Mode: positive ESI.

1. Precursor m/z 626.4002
s (50-100%): 196.1333 [C11H18NO2+], 210.1489 [C12H20NO2+], 168.1019 [C9H14NO2+], 86.0964 [C5H12N+], 214.1438 [C11H20NO3+], 186.1126 [C9H16NO3+]
m (10-50%): 100.1121 [C6H14N+], 228.1594 [C12H22NO3+], 158.1176 [C8H16NO2+], 286.1649 [C14H24NO5+], 186.1487 [C10H20NO2+], 200.1646 [C11H22NO2+], 513.3171 [C26H45N2O8+], 182.1177 [C10H16NO2+]
Identity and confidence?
Composition C32H56N3O9+; not identified further. (p = 1.00). tR 7.3 min.

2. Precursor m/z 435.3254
s (50-100%): 435.3255 [C30H43O2+ (precursor)]
m (10-50%): 251.1793 [C19H23+], 393.2784 [C27H37O2+], 277.1950 [C21H25+], 95.0855 [C7H11+], 405.3148 [C29H41O+], 209.1324 [C16H17+], 195.1169 [C15H15+], 249.1638 [C19H21+]
w (0-10%): 179.1431 [C12H19O+], 121.1012 [C9H13+], 235.1481 [C18H19+], 417.3148 [C30H41O+], 109.1012 [C8H13+]
Which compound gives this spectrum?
Composition C30H43O2+; not identified further. (p = 0.98). tR 7.5 min.

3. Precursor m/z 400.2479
s (50-100%): 201.1638 [C15H21+]
m (10-50%): 196.0969 [C10H14NO3+], 400.2480 [C24H34NO4+ (precursor)], 145.1012 [C11H13+], 105.0699 [C8H9+], 382.2374 [C24H32NO3+], 107.0856 [C8H11+], 178.0863 [C10H12NO2+], 159.1169 [C12H15+], 84.0444 [C4H6NO+], 188.0554, 81.0699 [C6H9+]
w (0-10%): 202.1672, 119.0856 [C9H11+]
Identity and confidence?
Level 3: C24H33NO4 | [M+H]+ | Altersetin or isomer | CC=CC=CC1C=CC2CC(C)CCC2C1(C)C(O)=C1C(=O)C(C(C)O)N=C1O The isomer CC=CC=CC1C=CC2CC(C)CCC2C1(C)C(=O)c1c(O)[nH]c(C(C)O)c1O fits about as well. tR 7.5 min.

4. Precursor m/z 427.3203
s (50-100%): 69.0700 [C5H9+]
m (10-50%): 83.0855 [C6H11+], 409.3100 [C28H41O2+], 57.0702 [C4H9+], 427.3213 [C28H43O3+ (precursor)], 125.1325 [C9H17+], 285.1850 [C19H25O2+], 391.2995 [C28H39O+], 267.1744 [C19H23O+]
w (0-10%): 283.1694 [C19H23O2+], 95.0856 [C7H11+], 135.1169 [C10H15+], 145.1013 [C11H13+], 107.0855 [C8H11+]
Which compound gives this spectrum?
Composition C28H43O3+; not identified further. (p = 1.00). tR 7.7 min.

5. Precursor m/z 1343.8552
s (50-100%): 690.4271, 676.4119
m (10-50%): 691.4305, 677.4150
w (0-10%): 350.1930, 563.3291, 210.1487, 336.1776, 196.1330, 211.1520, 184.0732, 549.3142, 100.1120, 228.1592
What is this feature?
Unassigned. tR 7.7 min.

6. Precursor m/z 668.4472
s (50-100%): 210.1488 [C12H20NO2+], 100.1120 [C6H14N+], 228.1593 [C12H22NO3+]
m (10-50%): 196.1332 [C11H18NO2+], 214.1437 [C11H20NO3+], 86.0964 [C5H12N+], 200.1645 [C11H22NO2+], 328.2115 [C17H30NO5+], 186.1488 [C10H20NO2+]
w (0-10%): 541.3481 [C28H49N2O8+], 314.1958 [C16H28NO5+], 441.2956 [C23H41N2O6+], 555.3630, 455.3107
Best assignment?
Composition C35H62N3O9+; not identified further. (p = 1.00). tR 7.7 min.

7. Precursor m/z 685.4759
s (50-100%): 210.1488 [C12H20NO2+], 100.1121 [C6H14N+], 228.1594 [C12H22NO3+]
m (10-50%): 200.1645 [C11H22NO2+], 168.1019 [C9H14NO2+], 640.4160 [C33H58N3O9+], 196.1333 [C11H18NO2+], 186.1125 [C9H16NO3+], 214.1437 [C11H20NO3+], 182.1177 [C10H16NO2+], 186.1487 [C10H20NO2+], 86.0964 [C5H12N+]
w (0-10%): 685.4774 [C35H65N4O9+ (precursor)], 211.1522
What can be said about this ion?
Composition C35H65N4O9+; not identified further. (p = 1.00). tR 7.3 min.

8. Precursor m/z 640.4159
s (50-100%): 196.1332 [C11H18NO2+], 210.1488 [C12H20NO2+], 214.1437 [C11H20NO3+], 100.1120 [C6H14N+], 182.1176 [C10H16NO2+], 86.0964 [C5H12N+]
m (10-50%): 228.1593 [C12H22NO3+], 200.1281 [C10H18NO3+], 186.1488 [C10H20NO2+], 172.1331 [C9H18NO2+], 200.1644 [C11H22NO2+], 300.1803 [C15H26NO5+], 314.1960 [C16H28NO5+], 513.3168 [C26H45N2O8+]
What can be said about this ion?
Composition C33H58N3O9+; not identified further. (p = 1.00). tR 7.5 min.

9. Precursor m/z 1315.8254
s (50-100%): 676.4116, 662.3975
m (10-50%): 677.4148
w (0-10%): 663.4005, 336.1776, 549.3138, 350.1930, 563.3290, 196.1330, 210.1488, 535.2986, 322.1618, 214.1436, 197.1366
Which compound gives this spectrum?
No annotation. tR 7.5 min.

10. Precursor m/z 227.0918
s (50-100%): 167.0702 [C9H11O3+]
m (10-50%): 227.0912 [C11H15O5+ (precursor)], 183.0652 [C9H11O4+]
w (0-10%): 100.1121, 168.0736, 165.0546, 185.1000, 139.0754, 149.0599, 79.0543, 209.1159, 107.0492, 163.1119, 163.9650
Best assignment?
C11H15O5+; most likely C11H14O5 as [M+H]+. No structure assigned. (p = 0.90). tR 7.4 min.

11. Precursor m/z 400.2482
s (50-100%): 201.1638 [C15H21+]
m (10-50%): 400.2468 [C24H34NO4+ (precursor)], 196.0969 [C10H14NO3+], 145.1012 [C11H13+], 382.2371 [C24H32NO3+], 105.0700 [C8H9+], 107.0855 [C8H11+], 178.0863 [C10H12NO2+], 159.1169 [C12H15+], 84.0444 [C4H6NO+], 81.0699 [C6H9+], 188.0555, 200.0917, 95.0855 [C7H11+]
Which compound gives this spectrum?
Tentative: Altersetin (C24H33NO4, [M+H]+), C(=CC=CC)C1C=CC2CC(C)CCC2C1(C)C(O)=C1C(=O)C(C(C)O)N=C1O, or a close isomer. The isomer CC=CC=CC1C=CC2CC(C)CCC2C1(C)C(=O)c1c(O)[nH]c(C(C)O)c1O fits about as well. tR 7.6 min.

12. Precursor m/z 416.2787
s (50-100%): 200.0917 [C9H14NO4+], 398.2686 [C25H36NO3+]
m (10-50%): 156.1019 [C8H14NO2+], 168.1018 [C9H14NO2+], 380.2581 [C25H34NO2+], 161.1324 [C12H17+], 399.2697, 119.0855 [C9H11+], 326.2110 [C21H28NO2+], 344.2219 [C21H30NO3+], 416.2795 [C25H38NO4+ (precursor)], 163.1480 [C12H19+]
w (0-10%): 182.1176 [C10H16NO2+], 58.0654
What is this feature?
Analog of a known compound (CCC(C)c1c(O)c(C(=O)C2C3C(C)CC(C)CC3C=CC2C2(C)OC2C)c(O)n1C); mass difference -14.0157, -CH2. So [M+H]+ of C25H37NO4. Most simply one CH2 fewer (demethylated form or lower homolog), position undetermined. The formula is firmer than the structure. tR 7.4 min.

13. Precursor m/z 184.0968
s (50-100%): 184.0967 [C9H14NO3+ (precursor)]
m (10-50%): 139.0754 [C8H11O2+], 125.0597 [C7H9O2+], 167.0703 [C9H11O3+], 166.0860 [C9H12NO2+]
w (0-10%): 157.0859 [C8H13O3+], 142.0497 [C6H8NO3+], 121.1012, 81.0699 [C6H9+], 97.0648 [C6H9O+], 142.0863 [C7H12NO2+], 121.0648 [C8H9O+], 129.0182, 93.0699 [C7H9+]
Identity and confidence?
C9H14NO3+; most likely C9H13NO3 as [M+H]+. No structure assigned. (p = 0.91). tR 7.5 min.
Candidates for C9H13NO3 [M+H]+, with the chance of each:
3-Aipta, CC(=O)C1=C(O)C(C(C)C)NC1=O: 0.15
none of these: 0.85

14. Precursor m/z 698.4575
s (50-100%): 100.1121 [C6H14N+], 228.1594 [C12H22NO3+]
m (10-50%): 200.1645 [C11H22NO2+], 210.1488 [C12H20NO2+]
w (0-10%): 244.1543 [C12H22NO4+], 229.1628, 328.2115 [C17H30NO5+], 101.1154, 201.1679, 211.1523, 144.1019, 196.1334, 226.1440, 455.3130
Annotation?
Composition C36H64N3O10+; not identified further. (p = 1.00). tR 7.3 min.

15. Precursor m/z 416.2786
s (50-100%): 398.2686 [C25H36NO3+], 200.0918 [C9H14NO4+]
m (10-50%): 156.1019 [C8H14NO2+], 168.1019 [C9H14NO2+], 380.2582 [C25H34NO2+], 399.2718, 161.1324 [C12H17+], 326.2112 [C21H28NO2+], 344.2217 [C21H30NO3+], 163.1480 [C12H19+], 416.2777 [C25H38NO4+ (precursor)]
w (0-10%): 302.2111 [C19H28NO2+], 119.0856 [C9H11+], 213.1638 [C16H21+]
Identity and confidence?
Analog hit: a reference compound | CCC(C)c1c(O)c(C(=O)C2C3C(C)CC(C)CC3C=CC2C2(C)OC2C)c(O)n1C | [M+H]+ | delta -14.0157 | -CH2. That gives C25H37NO4 ([M+H]+). Suggests one CH2 fewer (demethylated form or lower homolog). tR 7.6 min.

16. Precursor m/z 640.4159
s (50-100%): 196.1331 [C11H18NO2+], 214.1436 [C11H20NO3+], 86.0963 [C5H12N+]
m (10-50%): 210.1487, 186.1488 [C10H20NO2+], 100.1120, 228.1593, 314.1959 [C16H28NO5+]
w (0-10%): 527.3324 [C27H47N2O8+], 186.1128, 168.1018, 200.1644, 427.2796 [C22H39N2O6+], 640.4161 [C33H58N3O9+ (precursor)]
What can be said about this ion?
C33H57N3O9, [M+H]+: Enniatin B or an isomer (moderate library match). CC(C)C1OC(=O)C(C(C)C)N(C)C(=O)C(C(C)C)OC(=O)C(C(C)C)N(C)C(=O)C(C(C)C)OC(=O)C(C(C)C)N(C)C1=O. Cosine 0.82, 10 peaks. tR 7.3 min.

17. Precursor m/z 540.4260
s (50-100%): 340.3206 [C21H42NO2+], 540.4257 [C31H58NO6+ (precursor)]
m (10-50%): 283.2630 [C18H35O2+], 123.1168 [C9H15+], 102.0913 [C5H12NO+], 81.0699 [C6H9+], 341.3239
w (0-10%): 84.0808 [C5H10N+], 366.3362 [C23H44NO2+], 284.2664, 62.0603 [C2H8NO+], 300.2891, 95.0855, 100.1121
Which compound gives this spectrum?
C31H58NO6+; most likely C31H57NO6 as [M+H]+. No structure assigned. (p = 0.96). tR 7.5 min.
Candidates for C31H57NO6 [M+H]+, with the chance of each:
CCCCCCCCCCCCCCCC(=O)OCCN1C(C)(C)CC(OC(=O)CCC(=O)O)CC1(C)C (in silico): 0.23
none of these: 0.77

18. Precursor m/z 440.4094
s (50-100%): 440.4094 [C27H54NO3+ (precursor)], 340.3206 [C21H42NO2+], 283.2630 [C18H35O2+]
m (10-50%): 62.0603 [C2H8NO+], 102.0914 [C5H12NO+], 300.2894 [C18H38NO2+], 341.3240
w (0-10%): 85.0648 [C5H9O+], 100.1121 [C6H14N+], 123.1168 [C9H15+], 284.2663, 81.0699 [C6H9+], 228.1594 [C12H22NO3+], 57.0702 [C4H9+]
What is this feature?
C27H54NO3+; most likely C27H53NO3 as [M+H]+. No structure assigned. (p = 0.95). tR 7.5 min.
Candidates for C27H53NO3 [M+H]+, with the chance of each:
CCCCCCCCCCCCCCCC(=O)OCCN1C(C)(C)CC(O)CC1(C)C (in silico): 0.20
none of these: 0.80

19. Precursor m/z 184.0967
s (50-100%): 184.0967 [C9H14NO3+ (precursor)]
m (10-50%): 139.0754 [C8H11O2+], 125.0598 [C7H9O2+], 167.0703 [C9H11O3+], 166.0860 [C9H12NO2+]
w (0-10%): 142.0499 [C6H8NO3+], 157.0860 [C8H13O3+], 142.0863 [C7H12NO2+], 97.0649 [C6H9O+], 121.1013, 81.0700 [C6H9+], 121.0648 [C8H9O+], 167.1068, 124.0757 [C7H10NO+]
Identity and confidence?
C9H14NO3+; most likely C9H13NO3 as [M+H]+. No structure assigned. (p = 0.91). tR 7.3 min.
Candidates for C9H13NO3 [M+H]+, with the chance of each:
3-Aipta, CC(=O)C1=C(O)C(C(C)C)NC1=O: 0.15
none of these: 0.85

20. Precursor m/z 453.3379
s (50-100%): 269.1899 [C19H25O+], 435.3255 [C30H43O2+]
m (10-50%): 95.0855 [C7H11+], 145.1012 [C11H13+], 109.1012 [C8H13+], 251.1794 [C19H23+], 121.1012 [C9H13+], 209.1324 [C16H17+], 195.1168 [C15H15+], 183.1169 [C14H15+], 405.3151 [C29H41O+], 295.2056 [C21H27O+], 157.1011 [C12H13+], 423.3257 [C29H43O2+]
Best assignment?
Composition C30H45O3+; not identified further. (p = 0.99). tR 7.4 min.

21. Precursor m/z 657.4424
s (50-100%): 196.1333 [C11H18NO2+], 214.1438 [C11H20NO3+]
m (10-50%): 86.0964 [C5H12N+], 640.4161 [C33H58N3O9+], 186.1489 [C10H20NO2+], 210.1489 [C12H20NO2+], 314.1961 [C16H28NO5+], 228.1594 [C12H22NO3+]
w (0-10%): 100.1121 [C6H14N+], 527.3325 [C27H47N2O8+], 427.2801 [C22H39N2O6+], 641.4193, 197.1367, 182.1177 [C10H16NO2+]
What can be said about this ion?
C33H61N4O9+; most likely C33H57N3O9 as [M+NH4]+. No structure assigned. (p = 0.99). tR 7.4 min.
Candidates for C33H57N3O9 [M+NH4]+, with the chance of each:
Enniatin B, CC(C)C1OC(=O)C(C(C)C)N(C)C(=O)C(C(C)C)OC(=O)C(C(C)C)N(C)C(=O)C(C(C)C)OC(=O)C(C(C)C)N(C)C1=O: 0.13
CCC(C)C1C(=O)OC(C(C)C)C(=O)N(C)C(C(C)C)C(=O)OC(C(C)C)C(=O)N(C)C(CC)C(=O)OC(C(C)C)C(=O)N1C (in silico): 0.04
CCC(C)C1C(=O)OC(C(C)C)C(=O)N(C)C(C(C)CC)C(=O)OC(C(C)C)C(=O)N(C)C(C)C(=O)OC(C(C)C)C(=O)N1C: 0.04
none of these: 0.79

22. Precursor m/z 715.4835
s (50-100%): 210.1489 [C12H20NO2+], 100.1121 [C6H14N+]
m (10-50%): 228.1595 [C12H22NO3+], 168.1019 [C9H14NO2+], 226.1438 [C12H20NO3+], 200.1646 [C11H22NO2+], 198.1490 [C11H20NO2+], 698.4576 [C36H64N3O10+]
w (0-10%): 286.1649 [C14H24NO5+], 186.1126 [C9H16NO3+], 640.4161 [C33H58N3O9+], 211.1523, 244.1544 [C12H22NO4+], 158.1175 [C8H16NO2+]
Identity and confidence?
C36H67N4O10+; most likely C36H63N3O10 as [M+NH4]+. No structure assigned. (p = 0.90). tR 7.5 min.

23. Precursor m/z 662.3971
s (50-100%): 662.3978 [C33H57N3NaO9+ (precursor)]
m (10-50%): 336.1778
w (0-10%): 549.3147, 218.1152 [C11H17NNaO2+], 449.2615 [C22H38N2NaO6+], 350.1929, 196.1329 [C11H18NO2+], 322.1625 [C15H25NNaO5+], 354.1884, 236.1256 [C11H19NNaO3+], 232.1303 [C12H19NNaO2+], 337.1812, 477.2554 [C23H38N2NaO7+], 535.2972 [C26H44N2NaO8+]
Which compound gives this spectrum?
Composition C33H57N3NaO9+; not identified further. Class: Peptidomimetics. (p = 1.00). tR 7.4 min.

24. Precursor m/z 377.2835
s (50-100%): 377.2829 [C27H37O+ (precursor)]
m (10-50%): 139.1117 [C9H15O+], 335.2365 [C24H31O+], 249.1636 [C19H21+], 251.1792 [C19H23+], 81.0699 [C6H9+], 95.0855 [C7H11+], 195.1168 [C15H15+], 69.0700 [C5H9+], 209.1324 [C16H17+]
w (0-10%): 207.1166 [C16H15+], 121.1011 [C9H13+], 83.0855 [C6H11+], 238.1713 [C18H22+•]
Which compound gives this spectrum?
Tentative composition C27H37O+. (p = 0.76). tR 7.4 min.

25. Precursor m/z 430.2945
s (50-100%): 214.1073 [C10H16NO4+], 412.2842 [C26H38NO3+]
m (10-50%): 170.1175 [C9H16NO2+ from *c1c(O)c(C(C)CC)n(C)c1O], 271.2056, 182.1176 [C10H16NO2+], 430.2951 [C26H40NO4+ (precursor)], 394.2738 [C26H36NO2+], 413.2893, 161.1324 [C12H17+], 358.2373 [C22H32NO3+ from *C1C=CC2CC(C)CC(C)C2C1C(=O)c1c(O)c(C(C)CC)n(C)c1O], 340.2265 [C22H30NO2+]
w (0-10%): 253.1948, 215.1106, 196.1331 [C11H18NO2+]
Best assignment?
[M+H]+ of C26H39NO4; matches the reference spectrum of C(C)C(C)c1c(O)c(C(=O)C2C3C(C)CC(C)CC3C=CC2C2(C)OC2C)c(O)n1C. tR 7.4 min.

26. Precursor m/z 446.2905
s (50-100%): 161.1324 [C12H17+]
m (10-50%): 105.0699 [C8H9+], 69.0700 [C5H9+], 243.1743 [C17H23O+], 119.0856 [C9H11+], 189.1274 [C13H17O+], 427.3205, 261.1849 [C17H25O2+], 91.0542 [C7H7+], 186.1125 [C9H16NO3+], 83.0855 [C6H11+], 215.1794 [C16H23+], 428.3234
w (0-10%): 187.1118 [C13H15O+]
Annotation?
Composition C26H40NO5+; not identified further. (p = 0.99). tR 7.7 min.

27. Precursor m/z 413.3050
s (50-100%): 271.2056 [C19H27O+], 253.1950 [C19H25+]
m (10-50%): 214.1073, 85.0648 [C5H9O+], 413.3016 [C27H41O3+ (precursor)], 182.1176, 157.1011 [C12H13+], 121.1012 [C9H13+], 272.2090, 159.1168 [C12H15+], 147.1168 [C11H15+], 109.1012 [C8H13+]
w (0-10%): 215.1107, 163.1116 [C11H15O+]
Best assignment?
Composition C27H41O3+; not identified further. Possibly formed in the source. (p = 0.99). tR 7.3 min.

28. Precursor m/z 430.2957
s (50-100%): 214.1072 [C10H16NO4+], 412.2842 [C26H38NO3+]
m (10-50%): 170.1175 [C9H16NO2+ from *c1c(O)c(C(C)CC)n(C)c1O], 182.1175 [C10H16NO2+], 271.2055, 394.2736 [C26H36NO2+], 413.2886, 161.1324 [C12H17+], 340.2267 [C22H30NO2+], 430.2942 [C26H40NO4+ (precursor)]
w (0-10%): 358.2372 [C22H32NO3+ from *C1C=CC2CC(C)CC(C)C2C1C(=O)c1c(O)c(C(C)CC)n(C)c1O], 196.0966 [C10H14NO3+ from *C(=O)c1c(O)c(C(C)CC)n(C)c1O], 215.1106, 253.1951
Which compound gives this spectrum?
Level 2: C26H39NO4 | [M+H]+ | C1(C2(C)OC2C)C=CC2CC(C)CC(C)C2C1C(=O)c1c(O)c(C(C)CC)n(C)c1O. tR 7.6 min.

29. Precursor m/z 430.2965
s (50-100%): 214.1073 [C10H16NO4+], 412.2843 [C26H38NO3+]
m (10-50%): 170.1175 [C9H16NO2+ from *c1c(O)c(C(C)CC)n(C)c1O], 182.1176 [C10H16NO2+], 394.2738 [C26H36NO2+], 413.2876, 340.2268 [C22H30NO2+], 161.1324 [C12H17+]
w (0-10%): 358.2375 [C22H32NO3+ from *C1C=CC2CC(C)CC(C)C2C1C(=O)c1c(O)c(C(C)CC)n(C)c1O], 430.2945 [C26H40NO4+ (precursor)], 196.1333 [C11H18NO2+], 196.0966 [C10H14NO3+ from *C(=O)c1c(O)c(C(C)CC)n(C)c1O], 163.1481 [C12H19+], 215.1107
Annotation?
[M+H]+ of C26H39NO4; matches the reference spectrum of c1(C(=O)C2C3C(C)CC(C)CC3C=CC2C2(C)OC2C)c(O)c(C(C)CC)n(C)c1O. tR 7.8 min.

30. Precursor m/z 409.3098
s (50-100%): 409.3102 [C28H41O2+ (precursor)], 69.0700 [C5H9+], 173.0961 [C12H13O+]
m (10-50%): 267.1742 [C19H23O+], 391.2993 [C28H39O+], 83.0855 [C6H11+], 191.1067 [C12H15O2+], 107.0855 [C8H11+], 81.0699 [C6H9+], 95.0855 [C7H11+], 335.1664, 57.0702 [C4H9+], 93.0698 [C7H9+], 109.1012 [C8H13+]
Which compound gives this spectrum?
Composition C28H41O2+; not identified further. (p = 0.93). tR 7.5 min.

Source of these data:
Sample origin: Alternaria
Acquired on: Q Exactive
Run details: time: 3 weeks; method: C18 reverse phase, positive ESI, Q Exactive; material: fungal culture extract; extract: ethyl acetate
Study: Chemical and Genetic Fungal Diversity
Keywords: LCMS, ALTERNARIA
MassIVE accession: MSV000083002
